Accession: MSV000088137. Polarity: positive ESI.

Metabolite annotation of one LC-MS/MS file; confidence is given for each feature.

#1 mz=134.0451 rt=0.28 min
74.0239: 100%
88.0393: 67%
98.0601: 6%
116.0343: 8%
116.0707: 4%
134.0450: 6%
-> [M+H]+ of C4H7NO4: Aspartic acid, NC(CC(=O)O)C(=O)O. (p = 0.96).
Possible structures for C4H7NO4 [M+H]+ (probability): Aspartic acid, NC(CC(=O)O)C(=O)O 0.96; none of these 0.04
Peak assignments: 74.0239: C2H4NO2+; 88.0393: C3H6NO2+; 116.0343: C4H6NO3+; 134.0450: precursor

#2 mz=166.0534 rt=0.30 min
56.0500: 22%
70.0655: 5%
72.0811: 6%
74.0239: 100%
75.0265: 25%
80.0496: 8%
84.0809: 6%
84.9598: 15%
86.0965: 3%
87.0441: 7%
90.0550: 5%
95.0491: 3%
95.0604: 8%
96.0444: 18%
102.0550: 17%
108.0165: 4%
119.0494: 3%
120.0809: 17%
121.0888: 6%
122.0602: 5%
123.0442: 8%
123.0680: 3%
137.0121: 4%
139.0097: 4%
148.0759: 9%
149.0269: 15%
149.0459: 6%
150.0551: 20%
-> Tentative: Methionine sulfoxide (C5H11NO3S, [M+H]+), O=C(O)C(N)CCS(C)=O, or a close isomer.
Peak assignments: 56.0500: C3H6N+; 74.0239: C2H4NO2+; 102.0550: C4H8NO2+; 149.0269: C5H9O3S+

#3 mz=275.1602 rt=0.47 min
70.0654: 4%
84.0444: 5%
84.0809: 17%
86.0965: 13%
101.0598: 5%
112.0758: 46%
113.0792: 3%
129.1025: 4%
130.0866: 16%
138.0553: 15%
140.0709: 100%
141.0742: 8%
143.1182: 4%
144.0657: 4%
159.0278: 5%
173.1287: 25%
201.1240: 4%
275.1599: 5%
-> Likely formula C12H22N2O5 ([M+H]+, ion C12H23N2O5+). (p = 0.86).
Peak assignments: 70.0654: C4H8N+; 84.0444: C4H6NO+; 84.0809: C5H10N+; 86.0965: C5H12N+; 101.0598: C5H9O2+; 112.0758: C6H10NO+; 130.0866: C6H12NO2+; 138.0553: C7H8NO2+; 140.0709: C7H10NO2+; 143.1182: C7H15N2O+; 173.1287: C8H17N2O2+; 275.1599: precursor

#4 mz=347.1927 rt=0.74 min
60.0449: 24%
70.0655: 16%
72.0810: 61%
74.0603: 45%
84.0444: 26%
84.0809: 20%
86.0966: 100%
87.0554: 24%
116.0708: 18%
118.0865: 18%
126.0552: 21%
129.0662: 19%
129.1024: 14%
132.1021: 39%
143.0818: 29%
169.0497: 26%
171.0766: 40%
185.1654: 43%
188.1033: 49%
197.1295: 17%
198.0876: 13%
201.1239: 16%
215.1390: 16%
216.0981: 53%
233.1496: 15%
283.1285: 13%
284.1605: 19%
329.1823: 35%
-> Likely formula C14H26N4O6 ([M+H]+, ion C14H27N4O6+). (p = 0.97).
Possible structures for C14H26N4O6 [M+H]+ (probability): Asn-Thr-Leu, CC(C)CC(NC(=O)C(NC(=O)C(N)CC(N)=O)C(C)O)C(=O)O 0.13; Asn-Thr-Ile, CCC(C)C(NC(=O)C(NC(=O)C(N)CC(N)=O)C(C)O)C(=O)O 0.06; none of these 0.81
Peak assignments: 60.0449: C2H6NO+; 70.0655: C4H8N+; 72.0810: C4H10N+; 74.0603: C3H8NO+; 84.0444: C4H6NO+; 84.0809: C5H10N+; 86.0966: C5H12N+; 87.0554: C3H7N2O+; 116.0708: C5H10NO2+; 118.0865: C5H12NO2+; 126.0552: C6H8NO2+; 129.0662: C5H9N2O2+; 129.1024: C6H13N2O+; 132.1021: C6H14NO2+; 143.0818: C6H11N2O2+; 169.0497: C8H9O4+; 171.0766: C7H11N2O3+; 185.1654: C10H21N2O+; 188.1033: C7H14N3O3+; 197.1295: C10H17N2O2+; 198.0876: C8H12N3O3+; 201.1239: C9H17N2O3+; 215.1390: C10H19N2O3+; 216.0981: C8H14N3O4+; 233.1496: C10H21N2O4+; 283.1285: C13H19N2O5+; 284.1605: C13H22N3O4+; 329.1823: C14H25N4O5+

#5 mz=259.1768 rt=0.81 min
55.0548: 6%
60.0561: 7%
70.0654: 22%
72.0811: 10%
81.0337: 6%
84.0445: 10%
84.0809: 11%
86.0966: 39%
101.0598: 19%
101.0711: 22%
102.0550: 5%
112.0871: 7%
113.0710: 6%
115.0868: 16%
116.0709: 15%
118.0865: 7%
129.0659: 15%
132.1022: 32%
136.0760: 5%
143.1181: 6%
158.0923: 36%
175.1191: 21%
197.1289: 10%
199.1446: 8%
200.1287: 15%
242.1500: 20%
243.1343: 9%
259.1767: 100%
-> Likely formula C11H22N4O3 ([M+H]+, ion C11H23N4O3+). (p = 0.93).
Peak assignments: 55.0548: C4H7+; 70.0654: C4H8N+; 72.0811: C4H10N+; 81.0337: C5H5O+; 84.0445: C4H6NO+; 84.0809: C5H10N+; 86.0966: C5H12N+; 101.0598: C5H9O2+; 101.0711: C4H9N2O+; 102.0550: C4H8NO2+; 112.0871: C5H10N3+; 113.0710: C5H9N2O+; 115.0868: C5H11N2O+; 116.0709: C5H10NO2+; 118.0865: C5H12NO2+; 129.0659: C5H9N2O2+; 132.1022: C6H14NO2+; 136.0760: C8H10NO+; 143.1181: C7H15N2O+; 158.0923: C6H12N3O2+; 175.1191: C6H15N4O2+; 197.1289: C10H17N2O2+; 199.1446: C10H19N2O2+; 200.1287: C10H18NO3+; 242.1500: C11H20N3O3+; 259.1767: precursor

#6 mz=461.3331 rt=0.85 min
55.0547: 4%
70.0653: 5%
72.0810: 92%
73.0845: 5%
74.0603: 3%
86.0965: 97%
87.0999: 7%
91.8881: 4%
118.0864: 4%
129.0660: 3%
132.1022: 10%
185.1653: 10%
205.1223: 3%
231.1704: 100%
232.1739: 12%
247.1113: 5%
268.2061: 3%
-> Ion formula C22H45N4O6+; adduct and structure open. (p = 0.98).
Peak assignments: 55.0547: C4H7+; 70.0653: C4H8N+; 72.0810: C4H10N+; 86.0965: C5H12N+; 132.1022: C6H14NO2+; 185.1653: C10H21N2O+; 231.1704: C11H23N2O3+; 247.1113: C18H15O+

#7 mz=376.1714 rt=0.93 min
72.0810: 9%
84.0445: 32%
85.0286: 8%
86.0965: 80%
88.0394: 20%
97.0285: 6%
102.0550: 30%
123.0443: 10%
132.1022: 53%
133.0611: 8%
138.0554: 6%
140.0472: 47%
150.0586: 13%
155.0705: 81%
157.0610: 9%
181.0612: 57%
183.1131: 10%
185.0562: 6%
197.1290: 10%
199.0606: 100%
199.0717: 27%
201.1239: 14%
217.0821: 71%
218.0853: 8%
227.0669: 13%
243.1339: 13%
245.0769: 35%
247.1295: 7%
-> Likely formula C15H25N3O8 ([M+H]+, ion C15H26N3O8+). Likely class: Polypeptides. (p = 0.98).
Peak assignments: 72.0810: C4H10N+; 84.0445: C4H6NO+; 85.0286: C4H5O2+; 86.0965: C5H12N+; 88.0394: C3H6NO2+; 97.0285: C5H5O2+; 102.0550: C4H8NO2+; 123.0443: C7H7O2+; 132.1022: C6H14NO2+; 133.0611: C4H9N2O3+; 138.0554: C7H8NO2+; 140.0472: C7H8O3+•; 155.0705: C8H11O3+; 157.0610: C6H9N2O3+; 181.0612: C8H9N2O3+; 183.1131: C9H15N2O2+; 185.0562: C7H9N2O4+; 197.1290: C10H17N2O2+; 199.0606: C9H11O5+; 199.0717: C8H11N2O4+; 201.1239: C9H17N2O3+; 217.0821: C8H13N2O5+; 227.0669: C9H11N2O5+; 243.1339: C11H19N2O4+; 245.0769: C9H13N2O6+; 247.1295: C10H19N2O5+

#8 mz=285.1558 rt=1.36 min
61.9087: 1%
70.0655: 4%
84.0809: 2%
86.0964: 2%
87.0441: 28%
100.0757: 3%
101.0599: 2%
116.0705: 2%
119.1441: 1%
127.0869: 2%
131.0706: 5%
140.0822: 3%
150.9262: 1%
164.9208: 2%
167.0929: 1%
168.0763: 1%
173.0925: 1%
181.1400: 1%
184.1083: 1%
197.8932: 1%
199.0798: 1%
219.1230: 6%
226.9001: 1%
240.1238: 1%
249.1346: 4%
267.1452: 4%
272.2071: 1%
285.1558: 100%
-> Best ion formula, uncertain: C12H21N4O4+. (p = 0.68).
Peak assignments: 70.0655: C4H8N+; 84.0809: C5H10N+; 86.0964: C5H12N+; 87.0441: C4H7O2+; 100.0757: C5H10NO+; 101.0599: C5H9O2+; 116.0705: C5H10NO2+; 127.0869: C6H11N2O+; 131.0706: C6H11O3+; 140.0822: C6H10N3O+; 167.0929: C7H11N4O+; 168.0763: C7H10N3O2+; 173.0925: C7H13N2O3+; 184.1083: C8H14N3O2+; 249.1346: C12H17N4O2+; 267.1452: C12H19N4O3+; 285.1558: precursor

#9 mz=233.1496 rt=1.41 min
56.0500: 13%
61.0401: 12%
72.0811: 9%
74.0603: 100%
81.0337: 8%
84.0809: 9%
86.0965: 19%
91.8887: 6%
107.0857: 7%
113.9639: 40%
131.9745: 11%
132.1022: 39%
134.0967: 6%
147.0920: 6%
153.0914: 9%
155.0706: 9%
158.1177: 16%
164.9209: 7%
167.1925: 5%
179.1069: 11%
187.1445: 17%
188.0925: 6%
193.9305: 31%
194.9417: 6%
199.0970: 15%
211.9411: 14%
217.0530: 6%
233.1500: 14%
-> Likely formula C10H20N2O4 ([M+H]+, ion C10H21N2O4+). (p = 0.94).
Peak assignments: 56.0500: C3H6N+; 72.0811: C4H10N+; 74.0603: C3H8NO+; 81.0337: C5H5O+; 84.0809: C5H10N+; 86.0965: C5H12N+; 107.0857: C8H11+; 132.1022: C6H14NO2+; 134.0967: C9H12N+; 147.0920: C9H11N2+; 153.0914: C9H13O2+; 155.0706: C8H11O3+; 158.1177: C8H16NO2+; 187.1445: C9H19N2O2+; 188.0925: C8H14NO4+; 233.1500: precursor

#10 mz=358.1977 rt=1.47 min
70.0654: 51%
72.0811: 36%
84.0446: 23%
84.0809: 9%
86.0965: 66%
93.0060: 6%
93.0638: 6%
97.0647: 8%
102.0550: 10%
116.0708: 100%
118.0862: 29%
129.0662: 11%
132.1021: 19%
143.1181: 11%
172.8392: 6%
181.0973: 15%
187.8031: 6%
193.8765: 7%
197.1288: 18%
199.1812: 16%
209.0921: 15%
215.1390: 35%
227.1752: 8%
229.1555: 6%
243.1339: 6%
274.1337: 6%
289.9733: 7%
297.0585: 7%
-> Likely formula C16H27N3O6 ([M+H]+, ion C16H28N3O6+). (p = 0.97).
Peak assignments: 70.0654: C4H8N+; 72.0811: C4H10N+; 84.0446: C4H6NO+; 84.0809: C5H10N+; 86.0965: C5H12N+; 97.0647: C6H9O+; 102.0550: C4H8NO2+; 116.0708: C5H10NO2+; 118.0862: C5H12NO2+; 129.0662: C5H9N2O2+; 132.1021: C6H14NO2+; 143.1181: C7H15N2O+; 181.0973: C9H13N2O2+; 197.1288: C10H17N2O2+; 199.1812: C11H23N2O+; 209.0921: C10H13N2O3+; 215.1390: C10H19N2O3+; 227.1752: C12H23N2O2+; 229.1555: C11H21N2O3+; 243.1339: C11H19N2O4+

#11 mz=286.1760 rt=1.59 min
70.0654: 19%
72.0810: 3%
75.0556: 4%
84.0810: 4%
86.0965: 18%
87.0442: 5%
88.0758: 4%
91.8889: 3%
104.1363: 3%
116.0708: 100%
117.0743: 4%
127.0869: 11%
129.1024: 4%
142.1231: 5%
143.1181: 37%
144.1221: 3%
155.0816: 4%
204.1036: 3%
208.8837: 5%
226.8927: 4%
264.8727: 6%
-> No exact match. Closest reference: Valylproline, CC(C)C(N)C(=O)N1CCCC1C(=O)O ([M+H]+ 215.1390), shifted by +71.0371 (+C3H5NO). Likely C13H23N3O4, observed as [M+H]+. The link is tentative.
Peak assignments: 70.0654: C4H8N+; 72.0810: C4H10N+; 84.0810: C5H10N+; 86.0965: C5H12N+; 116.0708: C5H10NO2+; 127.0869: C6H11N2O+; 129.1024: C6H13N2O+; 143.1181: C7H15N2O+; 155.0816: C7H11N2O2+

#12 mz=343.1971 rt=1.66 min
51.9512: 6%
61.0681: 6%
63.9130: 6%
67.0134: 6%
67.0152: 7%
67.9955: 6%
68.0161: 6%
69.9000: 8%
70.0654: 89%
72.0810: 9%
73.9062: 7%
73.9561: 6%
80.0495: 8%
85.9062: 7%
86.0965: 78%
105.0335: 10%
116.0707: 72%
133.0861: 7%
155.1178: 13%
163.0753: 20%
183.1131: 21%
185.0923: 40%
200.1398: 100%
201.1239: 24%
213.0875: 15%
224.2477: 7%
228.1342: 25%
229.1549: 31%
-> Likely formula C15H26N4O5 ([M+H]+, ion C15H27N4O5+). Likely class: Carboxylic acids and derivatives. (p = 0.95).
Possible structures for C15H26N4O5 [M+H]+ (probability): Asn-Ile-Pro, CCC(C)C(NC(=O)C(N)CC(N)=O)C(=O)N1CCCC1C(=O)O 0.11; Asn-Leu-Pro, CC(C)CC(NC(=O)C(N)CC(N)=O)C(=O)N1CCCC1C(=O)O 0.06; none of these 0.83
Peak assignments: 70.0654: C4H8N+; 72.0810: C4H10N+; 80.0495: C5H6N+; 86.0965: C5H12N+; 105.0335: C7H5O+; 116.0707: C5H10NO2+; 133.0861: C6H13O3+; 155.1178: C8H15N2O+; 163.0753: C10H11O2+; 183.1131: C9H15N2O2+; 185.0923: C8H13N2O3+; 200.1398: C9H18N3O2+; 201.1239: C9H17N2O3+; 213.0875: C9H13N2O4+; 228.1342: C10H18N3O3+; 229.1549: C11H21N2O3+
